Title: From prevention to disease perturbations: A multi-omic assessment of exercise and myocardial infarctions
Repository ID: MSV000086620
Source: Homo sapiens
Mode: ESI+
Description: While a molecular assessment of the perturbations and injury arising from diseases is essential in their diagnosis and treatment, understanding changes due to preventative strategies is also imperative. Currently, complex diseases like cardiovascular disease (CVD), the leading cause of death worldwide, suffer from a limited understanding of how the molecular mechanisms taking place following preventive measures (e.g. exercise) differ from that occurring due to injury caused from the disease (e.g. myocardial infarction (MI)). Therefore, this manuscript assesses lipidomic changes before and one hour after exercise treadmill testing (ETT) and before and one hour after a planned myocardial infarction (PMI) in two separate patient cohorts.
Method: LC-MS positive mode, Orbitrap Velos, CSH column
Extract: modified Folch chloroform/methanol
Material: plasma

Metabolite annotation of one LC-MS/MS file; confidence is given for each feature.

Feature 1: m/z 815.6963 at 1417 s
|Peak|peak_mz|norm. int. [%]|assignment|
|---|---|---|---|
|1|184.0374|100|C4H11NO5P+|
|2|185.0171|3||
|3|350.3886|2||
|4|690.6500|1||
|5|756.5828|2||
|6|785.2932|3||
|7|796.6465|5||
|8|797.6968|15||
Annotation: Ion formula C47H96N2O6P+; adduct and structure open. Estimated probability 0.94.

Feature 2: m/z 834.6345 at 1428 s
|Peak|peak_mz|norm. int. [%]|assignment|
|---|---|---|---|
|1|91.0538|10|C7H7+|
|2|93.0695|8|C7H9+|
|3|95.0852|9|C7H11+|
|4|105.0696|8|C8H9+|
|5|107.0854|7|C8H11+|
|6|119.0854|13|C9H11+|
|7|121.1010|8|C9H13+|
|8|129.0545|10|C6H9O3+|
|9|131.0854|7|C10H11+|
|10|133.1011|11|C10H13+|
|11|147.1167|6|C11H15+|
|12|157.1010|6|C12H13+|
|13|184.0733|22|C5H15NO4P+|
|14|203.1794|17|C15H23+|
|15|269.2261|8|C20H29+|
|16|361.2733|100|C23H37O3+|
|17|376.3935|28|C26H50N+|
|18|474.3704|48|C26H53NO4P+|
Annotation: Ion formula C49H89NO7P+; adduct and structure open. Class: Glycerophospholipids. Estimated probability 0.93.

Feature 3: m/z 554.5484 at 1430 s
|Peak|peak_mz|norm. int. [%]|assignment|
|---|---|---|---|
|1|270.2793|50|C17H36NO+|
|2|271.2826|7||
|3|283.2635|14|C18H35O2+|
|4|284.2668|2||
|5|288.2899|3|C17H38NO2+|
|6|298.3107|18|C19H40NO+|
|7|299.3141|3||
|8|311.2946|40|C20H39O2+|
|9|312.2982|7||
|10|316.3211|1||
|11|554.5511|100|C35H72NO3+ (precursor)|
Annotation: Ion formula C35H72NO3+; adduct and structure open. Estimated probability 0.96.

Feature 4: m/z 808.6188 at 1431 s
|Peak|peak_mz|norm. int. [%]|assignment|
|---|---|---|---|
|1|91.0539|11|C7H7+|
|2|93.0695|10|C7H9+|
|3|95.0851|9|C7H11+|
|4|105.0696|11|C8H9+|
|5|107.0853|8|C8H11+|
|6|117.0696|6|C9H9+|
|7|119.0853|18|C9H11+|
|8|121.1010|9|C9H13+|
|9|129.0544|13|C6H9O3+|
|10|131.0855|8|C10H11+|
|11|133.1011|12|C10H13+|
|12|157.1011|7|C12H13+|
|13|184.0730|13|C5H15NO4P+|
|14|203.1794|20|C15H23+|
|15|269.2261|10|C20H29+|
|16|350.3778|43|C24H48N+|
|17|361.2733|100|C23H37O3+|
|18|448.3546|46|C24H51NO4P+|
Annotation: Ion formula C47H87NO7P+; adduct and structure open. Class: Glycerophospholipids. Estimated probability 0.99.

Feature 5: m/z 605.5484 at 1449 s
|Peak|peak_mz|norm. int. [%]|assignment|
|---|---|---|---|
|1|93.0696|7|C7H9+|
|2|95.0852|57|C7H11+|
|3|97.1009|31|C7H13+|
|4|107.0854|7|C8H11+|
|5|109.1011|38|C8H13+|
|6|111.1167|16|C8H15+|
|7|121.1011|23|C9H13+|
|8|123.1168|21|C9H15+|
|9|135.1169|25|C10H15+|
|10|137.1325|9|C10H17+|
|11|149.1325|12|C11H17+|
|12|151.1480|5|C11H19+|
|13|165.1638|5|C12H21+|
|14|247.2421|12|C18H31+|
|15|264.2685|21||
|16|265.2559|22||
|17|267.2682|8|C18H35O+|
|18|605.5502|100|C39H73O4+ (precursor)|
Annotation: Ion formula C39H73O4+; adduct and structure open. Class: Glycerolipids. Estimated probability 0.96.

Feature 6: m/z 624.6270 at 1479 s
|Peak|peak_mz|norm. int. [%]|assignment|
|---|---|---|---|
|1|95.0853|2|C7H11+|
|2|109.1011|2|C8H13+|
|3|238.2531|4|C16H32N+|
|4|254.2841|1|C17H36N+|
|5|256.2636|7|C16H34NO+|
|6|266.2844|15|C18H36N+|
|7|268.3000|2|C18H38N+|
|8|274.2744|2|C16H36NO2+|
|9|284.2949|29|C18H38NO+|
|10|302.3052|6|C18H40NO2+|
|11|340.3575|15|C22H46NO+|
|12|368.3888|4|C24H50NO+|
|13|588.6079|7|C40H78NO+ loss of 2 H2O|
|14|606.6178|100|C40H80NO2+ loss of H2O|
|15|607.6219|6||
Annotation: C40H81NO3, seen as [M+H]+: Cer 40:0;O2. (ceramide)

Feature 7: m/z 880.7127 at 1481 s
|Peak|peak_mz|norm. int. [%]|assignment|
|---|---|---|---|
|1|184.0745|60||
|2|523.4855|2||
|3|571.4717|1||
|4|594.4764|3||
|5|597.5347|16|C37H74O3P+|
|6|598.5516|8||
|7|599.5100|4||
|8|600.5826|2||
|9|623.6132|2||
|10|697.7290|1||
|11|781.8040|1||
|12|820.7273|11||
|13|821.7700|4||
|14|837.7193|1||
|15|861.8308|5||
|16|862.7893|4||
|17|863.7175|3||
|18|880.7196|100|C52H99NO7P+ (precursor)|
Annotation: [M+H]+ of PC O-44:4, C52H98NO7P (rule-based lipid annotation).

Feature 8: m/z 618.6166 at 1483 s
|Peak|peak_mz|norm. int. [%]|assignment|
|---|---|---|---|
|1|121.1013|1||
|2|238.2535|2||
|3|250.2536|13|C17H32N+|
|4|251.2569|2||
|5|252.2691|15|C17H34N+|
|6|253.2726|2||
|7|264.2687|100|C18H34N+|
|8|265.2720|16||
|9|268.2636|2||
|10|282.2795|24|C18H36NO+|
|11|283.2826|4||
|12|354.3738|3||
|13|600.6088|2||
|14|618.6195|2|C41H80NO2+ (precursor)|
Annotation: Head-group and chain ions give ceramide: Cer 18:1;O2/23:0, C41H81NO3, [M+H-H2O]+. Double-bond positions are not determined.
